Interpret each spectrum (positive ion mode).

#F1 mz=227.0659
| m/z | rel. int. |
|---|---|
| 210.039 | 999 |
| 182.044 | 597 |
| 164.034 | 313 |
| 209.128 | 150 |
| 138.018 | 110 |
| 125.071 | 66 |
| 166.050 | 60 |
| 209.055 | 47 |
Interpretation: Likely formula C9H10N2O5 ([M+H]+, ion C9H11N2O5+). Class: Carboxylic acids and derivatives. Confidence 0.96. It comes off at 10.6 min.
Assigned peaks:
- 125.071 C6H9N2O+
- 138.018 C6H4NO3+ loss of C3H7NO2
- 164.034 C8H6NO3+ loss of CH5NO2
- 166.050 C8H8NO3+ loss of CH3NO2
- 182.044 C8H8NO4+ loss of CH3NO
- 209.055 C9H9N2O4+ loss of H2O
- 210.039 C9H8NO5+ loss of NH3

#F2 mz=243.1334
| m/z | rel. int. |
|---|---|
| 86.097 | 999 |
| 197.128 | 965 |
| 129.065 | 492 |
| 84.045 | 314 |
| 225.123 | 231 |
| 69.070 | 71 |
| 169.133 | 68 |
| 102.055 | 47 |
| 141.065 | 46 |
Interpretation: Likely formula C11H18N2O4 ([M+H]+, ion C11H19N2O4+). Class: Carboxylic acids and derivatives. Confidence 0.84. It comes off at 10.7 min.
Candidates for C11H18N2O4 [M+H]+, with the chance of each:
- 3-(5-butan-2-yl-3,6-dioxopiperazin-2-yl)propanoic acid, CCC(C)C1NC(=O)C(CCC(=O)O)NC1=O: 7%
- PyroglutamylIsoleucine, CCC(C)C(NC(=O)C1CCC(=O)N1)C(=O)O: 6%
- Pyroglutamylleucine, CC(C)CC(NC(=O)C1CCC(=O)N1)C(=O)O: 5%
- other: 82%
Assigned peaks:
- 69.070 C5H9+
- 84.045 C4H6NO+
- 86.097 C5H12N+
- 102.055 C4H8NO2+
- 129.065 C5H9N2O2+
- 141.065 C6H9N2O2+
- 169.133 C9H17N2O+ loss of C2H2O3
- 197.128 C10H17N2O2+ loss of CH2O2
- 225.123 C11H17N2O3+ loss of H2O

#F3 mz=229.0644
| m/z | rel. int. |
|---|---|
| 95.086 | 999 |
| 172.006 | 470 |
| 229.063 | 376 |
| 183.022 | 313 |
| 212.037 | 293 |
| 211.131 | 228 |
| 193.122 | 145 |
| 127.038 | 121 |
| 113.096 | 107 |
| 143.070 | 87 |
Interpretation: Likely formula C9H12N2O3S ([M+H]+, ion C9H13N2O3S+). Confidence 0.89. It comes off at 10.7 min.
Assigned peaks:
- 95.086 C7H11+
- 113.096 C7H13O+
- 127.038 C6H7O3+
- 143.070 C7H11O3+ loss of C2H2N2S
- 172.006 C6H6NO3S+ loss of C3H7N
- 183.022 C7H7N2O2S+ loss of C2H6O
- 212.037 C9H10NO3S+ loss of NH3
- 229.063 precursor

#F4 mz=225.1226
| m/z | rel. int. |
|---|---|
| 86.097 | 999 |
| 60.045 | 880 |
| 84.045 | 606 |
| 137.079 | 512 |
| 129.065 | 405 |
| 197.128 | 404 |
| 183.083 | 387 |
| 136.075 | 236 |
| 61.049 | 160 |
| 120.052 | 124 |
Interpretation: Ion formula C11H17N2O3+; adduct and structure open. Confidence 0.98. It comes off at 11.0 min.
Assigned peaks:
- 60.045 C2H6NO+
- 84.045 C4H6NO+
- 86.097 C5H12N+
- 129.065 C5H9N2O2+ loss of C6H8O
- 136.075 C8H10NO+ loss of C3H7NO2
- 197.128 C10H17N2O2+ loss of CO

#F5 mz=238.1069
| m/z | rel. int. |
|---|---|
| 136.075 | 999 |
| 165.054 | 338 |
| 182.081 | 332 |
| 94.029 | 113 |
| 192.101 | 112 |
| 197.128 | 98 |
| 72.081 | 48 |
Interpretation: [M+H]+ of C12H15NO4; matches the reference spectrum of CCC(=O)NC(Cc1ccc(O)cc1)C(=O)O. It comes off at 10.7 min.
Assigned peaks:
- 94.029 C5H4NO+
- 136.075 C8H10NO+ tyrosine immonium
- 165.054 C9H9O3+ (piece *C(Cc1ccc(O)cc1)C(=O)O)
- 182.081 C9H12NO3+ (piece *NC(Cc1ccc(O)cc1)C(=O)O)
- 192.101 C11H14NO2+ loss of CH2O2

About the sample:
Species: Streptomyces coelicolor
Instrument: Diones UltiMate 3000
Preparation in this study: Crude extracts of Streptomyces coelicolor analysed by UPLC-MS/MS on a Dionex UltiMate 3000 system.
Data set: Streptomyces data August 2019
MassIVE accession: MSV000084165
